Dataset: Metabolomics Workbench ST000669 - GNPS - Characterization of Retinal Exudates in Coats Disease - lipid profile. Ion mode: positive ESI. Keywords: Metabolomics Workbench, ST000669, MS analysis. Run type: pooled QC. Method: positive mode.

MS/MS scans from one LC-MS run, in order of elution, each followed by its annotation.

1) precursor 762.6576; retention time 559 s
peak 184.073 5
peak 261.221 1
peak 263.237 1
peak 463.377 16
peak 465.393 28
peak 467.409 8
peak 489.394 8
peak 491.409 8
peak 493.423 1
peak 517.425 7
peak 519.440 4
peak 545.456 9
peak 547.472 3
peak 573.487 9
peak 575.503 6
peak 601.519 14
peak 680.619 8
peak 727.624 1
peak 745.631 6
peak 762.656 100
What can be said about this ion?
The ion is C47H88NO6+.
Peak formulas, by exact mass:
- 184.073 = C9H12O4+•
- 263.237 = C18H31O+
- 463.377 = C29H51O4+
- 465.393 = C29H53O4+
- 467.409 = C29H55O4+
- 489.394 = C31H53O4+
- 491.409 = C31H55O4+
- 517.425 = C33H57O4+
- 519.440 = C33H59O4+
- 545.456 = C35H61O4+
- 547.472 = C35H63O4+
- 573.487 = C37H65O4+ loss of C10H23NO2
- 575.503 = C37H67O4+ loss of C10H21NO2
- 601.519 = C39H69O4+ loss of C8H19NO2
- 680.619 = C42H82NO5+ loss of C5H6O
- 727.624 = C47H83O5+ loss of H2O + NH3
- 745.631 = C47H85O6+ loss of NH3
- 762.656 = precursor

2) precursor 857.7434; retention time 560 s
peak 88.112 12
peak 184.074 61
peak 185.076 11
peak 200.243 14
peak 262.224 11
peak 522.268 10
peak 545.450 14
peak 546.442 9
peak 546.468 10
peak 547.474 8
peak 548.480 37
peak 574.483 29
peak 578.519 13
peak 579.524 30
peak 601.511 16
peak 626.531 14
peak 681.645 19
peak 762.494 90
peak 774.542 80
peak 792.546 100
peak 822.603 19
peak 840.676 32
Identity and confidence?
sphingomyelin; SM 45:1;O2; C50H101N2O6P; [M+H]+.
Peak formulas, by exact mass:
- 88.112 = C5H14N+
- 184.074 = C5H15NO4P+
- 546.468 = C31H65NO4P+
- 548.480 = C31H67NO4P+

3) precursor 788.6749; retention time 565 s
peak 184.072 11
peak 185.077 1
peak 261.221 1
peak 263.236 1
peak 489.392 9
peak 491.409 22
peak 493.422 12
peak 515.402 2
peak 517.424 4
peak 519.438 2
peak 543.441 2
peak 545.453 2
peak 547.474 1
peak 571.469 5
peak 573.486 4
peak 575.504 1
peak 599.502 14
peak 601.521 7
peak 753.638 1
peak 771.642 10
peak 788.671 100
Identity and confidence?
Level 4: C49H90NO6+.
Peak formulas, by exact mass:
- 184.072 = C9H12O4+•
- 261.221 = C18H29O+
- 263.236 = C18H31O+
- 489.392 = C31H53O4+
- 491.409 = C31H55O4+
- 493.422 = C31H57O4+
- 517.424 = C33H57O4+
- 519.438 = C33H59O4+
- 543.441 = C35H59O4+
- 545.453 = C35H61O4+
- 547.474 = C35H63O4+
- 571.469 = C37H63O4+
- 573.486 = C37H65O4+
- 575.504 = C37H67O4+
- 599.502 = C39H67O4+ loss of C10H23NO2
- 601.521 = C39H69O4+ loss of C10H21NO2
- 753.638 = C49H85O5+ loss of H2O + NH3
- 788.671 = precursor

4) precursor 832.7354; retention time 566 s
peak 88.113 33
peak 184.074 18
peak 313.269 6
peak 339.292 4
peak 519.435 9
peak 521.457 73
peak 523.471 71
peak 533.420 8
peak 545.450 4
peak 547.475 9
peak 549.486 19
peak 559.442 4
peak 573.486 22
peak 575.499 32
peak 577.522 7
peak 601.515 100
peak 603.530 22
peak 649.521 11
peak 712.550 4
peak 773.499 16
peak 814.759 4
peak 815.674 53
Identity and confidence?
The ion is C52H98NO6+.
Peak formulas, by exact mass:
- 184.074 = C12H10NO+
- 521.457 = C33H61O4+
- 523.471 = C33H63O4+
- 533.420 = C33H57O5+
- 547.475 = C35H63O4+
- 549.486 = C35H65O4+
- 573.486 = C37H65O4+
- 577.522 = C37H69O4+
- 601.515 = C39H69O4+

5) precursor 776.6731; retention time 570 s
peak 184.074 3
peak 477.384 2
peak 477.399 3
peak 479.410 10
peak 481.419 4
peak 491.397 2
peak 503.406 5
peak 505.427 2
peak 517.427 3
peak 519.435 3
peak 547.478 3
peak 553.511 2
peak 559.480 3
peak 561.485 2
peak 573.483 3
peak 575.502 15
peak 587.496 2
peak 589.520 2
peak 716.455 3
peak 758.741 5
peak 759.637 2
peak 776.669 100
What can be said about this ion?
Lipid: TG 45:3 (C48H86O6, [M+NH4]+).
Peak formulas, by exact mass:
- 477.384 = C29H51NO4+•
- 479.410 = C30H55O4+
- 491.397 = C30H53NO4+•
- 503.406 = C32H55O4+
- 505.427 = C32H57O4+
- 517.427 = C33H57O4+
- 561.485 = C36H65O4+
- 575.502 = C37H67O4+
- 589.520 = C38H69O4+ loss of C10H21NO2
- 776.669 = precursor

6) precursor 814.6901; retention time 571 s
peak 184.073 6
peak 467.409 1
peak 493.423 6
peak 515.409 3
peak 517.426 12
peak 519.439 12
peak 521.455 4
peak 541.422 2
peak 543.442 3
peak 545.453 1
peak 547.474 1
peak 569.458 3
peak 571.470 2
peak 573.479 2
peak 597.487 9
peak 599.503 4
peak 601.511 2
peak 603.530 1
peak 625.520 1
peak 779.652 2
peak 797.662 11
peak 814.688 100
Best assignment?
[M+NH4]+ of TG 48:5, C51H88O6 (rule-based lipid annotation).
Peak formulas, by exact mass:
- 467.409 = C29H55O4+
- 493.423 = C31H57O4+
- 515.409 = C33H55O4+
- 517.426 = C33H57O4+
- 519.439 = C33H59O4+
- 521.455 = C33H61O4+
- 541.422 = C35H57O4+
- 543.442 = C35H59O4+
- 545.453 = C35H61O4+
- 547.474 = C35H63O4+
- 569.458 = C37H61O4+
- 571.470 = C37H63O4+
- 597.487 = C39H65O4+
- 599.503 = C39H67O4+
- 603.530 = C39H71O4+
- 625.520 = C41H69O4+ loss of C10H23NO2
- 779.652 = C51H87O5+ loss of H2O + NH3
- 797.662 = C51H89O6+ loss of NH3
- 814.688 = precursor

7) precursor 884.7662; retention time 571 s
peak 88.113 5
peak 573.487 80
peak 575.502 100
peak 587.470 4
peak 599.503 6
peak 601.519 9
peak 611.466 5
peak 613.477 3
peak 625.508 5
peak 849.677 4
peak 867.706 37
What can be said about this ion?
Lipid: TG 53:5 (C56H98O6, [M+NH4]+).
Peak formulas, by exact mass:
- 88.113 = C5H14N+
- 573.487 = C37H65O4+
- 575.502 = C37H67O4+
- 599.503 = C39H67O4+
- 601.519 = C39H69O4+

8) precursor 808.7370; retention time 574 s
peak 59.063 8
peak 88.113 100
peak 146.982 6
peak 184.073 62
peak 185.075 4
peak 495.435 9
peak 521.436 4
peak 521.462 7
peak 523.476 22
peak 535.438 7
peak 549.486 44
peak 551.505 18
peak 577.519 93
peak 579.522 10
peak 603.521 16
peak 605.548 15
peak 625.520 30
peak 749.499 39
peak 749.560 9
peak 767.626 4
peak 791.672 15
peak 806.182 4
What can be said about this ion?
Precursor ion composition C50H98NO6+; no structure assigned.
Peak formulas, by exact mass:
- 88.113 = C5H14N+
- 184.073 = C9H12O4+•
- 523.476 = C33H63O4+
- 549.486 = C35H65O4+
- 551.505 = C35H67O4+
- 577.519 = C37H69O4+
- 605.548 = C39H73O4+
